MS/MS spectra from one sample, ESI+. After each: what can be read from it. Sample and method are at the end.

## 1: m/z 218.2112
43.054 : 493 <C3H7+>; 57.070 : 1000 <C4H9+>; 70.065 : 556; 88.076 : 680; 88.108 : 12; 95.062 : 207; 106.087 : 270; 106.113 : 20; 136.097 : 231; 161.096 : 187; 161.132 : 213; 200.200 : 139 <C12H26NO+>; 201.073 : 18; 218.212 : 678 <C12H28NO2+ precursor>
Ion formula C12H28NO2+; adduct and structure open. Observed at 4.3 min.

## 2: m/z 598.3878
59.060 : 207; 89.056 : 66; 104.107 : 925 <C5H14NO+>; 105.111 : 262; 123.112 : 94; 135.113 : 94; 184.072 : 356; 337.269 : 65; 361.082 : 43; 416.326 : 39 <C23H47NO3P+>; 522.333 : 504 <C29H49NO5P+>; 522.418 : 13; 523.317 : 20; 524.360 : 39; 524.736 : 82; 552.236 : 46; 555.381 : 112 <C31H56O6P+>; 565.229 : 113; 598.384 : 1000 <C32H57NO7P+ precursor>
[M+H]+ of LPC 24:5, C32H56NO7P (rule-based lipid annotation). The chain is known only by its carbons and double bonds. Observed at 5.8 min.

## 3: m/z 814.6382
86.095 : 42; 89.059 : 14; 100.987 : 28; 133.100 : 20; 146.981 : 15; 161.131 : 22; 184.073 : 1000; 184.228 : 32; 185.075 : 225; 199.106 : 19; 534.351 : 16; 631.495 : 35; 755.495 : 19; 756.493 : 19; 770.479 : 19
Ion C46H89NO8P+, likely [M+H]+ of C46H88NO8P; structure open. Class: Glycerophospholipids. Observed at 3.4 min.

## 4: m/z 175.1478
41.039 : 219 <C3H5+>; 55.053 : 759 <C4H7+>; 55.081 : 29; 79.052 : 26; 95.086 : 320 <C7H11+>; 98.980 : 242; 105.067 : 300; 119.086 : 1000 <C9H11+>; 145.098 : 295; 147.090 : 105; 147.116 : 99 <C11H15+>; 157.098 : 119
Ion formula C13H19+; adduct and structure open. Observed at 1.5 min.

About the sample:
Species: Homo sapiens
Acquired on: 6545 Q-TOF LC/MS
Run details: dose: 2 uL injection
Data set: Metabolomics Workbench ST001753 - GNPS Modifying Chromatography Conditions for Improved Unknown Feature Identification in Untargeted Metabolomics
